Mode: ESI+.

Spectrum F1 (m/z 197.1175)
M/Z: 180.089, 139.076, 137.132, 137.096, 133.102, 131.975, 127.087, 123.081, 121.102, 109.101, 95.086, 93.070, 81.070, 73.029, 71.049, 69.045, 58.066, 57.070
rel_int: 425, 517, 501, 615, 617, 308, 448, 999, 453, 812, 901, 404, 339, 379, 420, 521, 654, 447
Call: Ion formula C11H17O3+; adduct and structure open. Eluted at 206 s.
Candidates for C11H16O3 [M+H]+, with the chance of each: methyl 2-[(1S)-6,6-dimethyl-5-oxocyclohex-3-en-1-yl]acetate, COC(=O)CC1CC=CC(=O)C1(C)C, p=0.07; methyl 2-methyl-5-oxobicyclo[2.2.2]octane-2-carboxylate, COC(=O)C1(C)CC2CCC1CC2=O, p=0.07; not listed, p=0.86
Fragment ions: 57.070 = C4H9+ loss of C7H8O3; 71.049 = C4H7O+ loss of C7H10O2; 73.029 = C3H5O2+ loss of C8H12O; 81.070 = C6H9+ loss of C5H8O3; 93.070 = C7H9+ loss of C4H8O3; 95.086 = C7H11+ loss of C4H6O3; 109.101 = C8H13+ loss of C3H4O3; 121.102 = C9H13+ loss of C2H4O3; 123.081 = C8H11O+ loss of C3H6O2; 133.102 = C10H13+ loss of CH2O2 + H2O; 137.096 = C9H13O+ loss of C2H4O2; 139.076 = C8H11O2+ loss of C3H6O

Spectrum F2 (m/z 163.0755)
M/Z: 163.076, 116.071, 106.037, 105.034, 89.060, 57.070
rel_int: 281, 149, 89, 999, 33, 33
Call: Ion formula C10H11O2+; adduct and structure open. Possibly formed in the source. Eluted at 207 s.
Fragment ions: 105.034 = C7H5O+ loss of C3H6O; 163.076 = C10H11O2+ precursor

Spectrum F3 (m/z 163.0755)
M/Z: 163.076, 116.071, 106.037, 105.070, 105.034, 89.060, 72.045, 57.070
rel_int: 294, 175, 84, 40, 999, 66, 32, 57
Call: Ion formula C10H11O2+; adduct and structure open. Eluted at 196 s.
Candidates for C10H10O2 [M+H]+, with the chance of each: Benzoylacetone, CC(=O)CC(=O)c1ccccc1, p=0.48; Allyl benzoate, C=CCOC(=O)c1ccccc1, p=0.10; not listed, p=0.42
Fragment ions: 105.034 = C7H5O+ loss of C3H6O; 105.070 = C8H9+ loss of C2H2O2; 163.076 = C10H11O2+ precursor

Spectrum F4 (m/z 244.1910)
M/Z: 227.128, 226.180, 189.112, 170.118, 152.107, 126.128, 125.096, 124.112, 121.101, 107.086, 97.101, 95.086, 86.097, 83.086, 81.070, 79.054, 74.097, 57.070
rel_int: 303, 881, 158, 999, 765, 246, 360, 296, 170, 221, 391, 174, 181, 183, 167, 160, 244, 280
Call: Likely formula C13H25NO3 ([M+H]+, ion C13H26NO3+). Eluted at 204 s.
Fragment ions: 57.070 = C4H9+ loss of C9H17NO3; 74.097 = C4H12N+ loss of C9H14O3; 79.054 = C6H7+ loss of C7H19NO3; 81.070 = C6H9+ loss of C7H17NO3; 83.086 = C6H11+ loss of C7H15NO3; 86.097 = C5H12N+ loss of C8H14O3; 95.086 = C7H11+ loss of C6H15NO3; 97.101 = C7H13+ loss of C6H13NO3; 107.086 = C8H11+ loss of C5H15NO3; 121.101 = C9H13+ loss of C4H13NO3; 124.112 = C8H14N+ loss of C5H12O3; 125.096 = C8H13O+ loss of C5H13NO2; 126.128 = C8H16N+ loss of C5H10O3; 170.118 = C9H16NO2+ loss of C4H10O; 226.180 = C13H24NO2+ loss of H2O

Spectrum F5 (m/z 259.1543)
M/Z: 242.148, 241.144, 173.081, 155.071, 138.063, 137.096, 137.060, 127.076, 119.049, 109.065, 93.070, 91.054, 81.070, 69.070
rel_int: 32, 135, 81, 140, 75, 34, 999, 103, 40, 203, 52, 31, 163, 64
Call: Likely formula C13H22O5 ([M+H]+, ion C13H23O5+). Eluted at 201 s.
Fragment ions: 69.070 = C5H9+ loss of C8H14O5; 81.070 = C6H9+ loss of C7H14O5; 93.070 = C7H9+ loss of C6H14O5; 109.065 = C7H9O+ loss of C6H14O4; 119.049 = C8H7O+ loss of C5H16O4; 127.076 = C7H11O2+ loss of C6H12O3; 137.060 = C8H9O2+ loss of C5H14O3; 155.071 = C8H11O3+ loss of C5H12O2; 173.081 = C8H13O4+ loss of C5H10O; 241.144 = C13H21O4+ loss of H2O

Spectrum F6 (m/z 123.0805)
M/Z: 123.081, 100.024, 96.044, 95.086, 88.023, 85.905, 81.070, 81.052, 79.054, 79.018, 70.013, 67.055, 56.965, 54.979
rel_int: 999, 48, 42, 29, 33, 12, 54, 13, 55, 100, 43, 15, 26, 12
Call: Likely formula C8H10O ([M+H]+, ion C8H11O+). Eluted at 201 s.
Fragment ions: 67.055 = C5H7+ loss of C3H4O; 79.018 = C5H3O+ loss of C3H8; 79.054 = C6H7+ loss of C2H4O; 81.070 = C6H9+ loss of C2H2O; 95.086 = C7H11+ loss of CO; 123.081 = C8H11O+ precursor

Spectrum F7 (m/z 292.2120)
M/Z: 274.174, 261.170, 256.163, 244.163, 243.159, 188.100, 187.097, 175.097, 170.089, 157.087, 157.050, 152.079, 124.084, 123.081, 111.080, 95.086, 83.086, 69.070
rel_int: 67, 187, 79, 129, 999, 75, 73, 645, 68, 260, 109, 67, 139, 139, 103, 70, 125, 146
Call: Likely formula C14H26O5 ([M+NH4]+, ion C14H30NO5+). Eluted at 207 s.
Candidates for C14H26O5 [M+NH4]+, with the chance of each: 8-(6-hydroxyhexoxy)-8-oxooctanoic acid, O=C(O)CCCCCCC(=O)OCCCCCCO, p=0.21; not listed, p=0.79
Fragment ions: 69.070 = C5H9+; 83.086 = C6H11+; 95.086 = C7H11+ loss of C7H19NO5; 111.080 = C7H11O+ loss of C7H19NO4; 123.081 = C8H11O+ loss of C6H19NO4; 157.050 = C7H9O4+ loss of C7H21NO; 157.087 = C8H13O3+ loss of C6H17NO2; 175.097 = C8H15O4+ loss of C6H15NO; 243.159 = C13H23O4+ loss of CH7NO; 261.170 = C13H25O5+ loss of CH5N

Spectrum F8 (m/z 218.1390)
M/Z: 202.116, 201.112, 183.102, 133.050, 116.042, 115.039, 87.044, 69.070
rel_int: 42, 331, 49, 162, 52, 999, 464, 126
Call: Ion formula C10H20NO4+; adduct and structure open. Eluted at 207 s.
Fragment ions: 69.070 = C5H9+ loss of C5H11NO4; 87.044 = C4H7O2+ loss of C6H13NO2; 115.039 = C5H7O3+ loss of C5H13NO; 133.050 = C5H9O4+ loss of C5H11N; 183.102 = C10H15O3+ loss of H2O + NH3; 201.112 = C10H17O4+ loss of NH3

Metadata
Organism: Mus musculus
Instrument: Q Exactive
Material: serum
Method: C18 positive mode DDA Q Exactive
Project: Maternal Infant Mouse Antibiotics
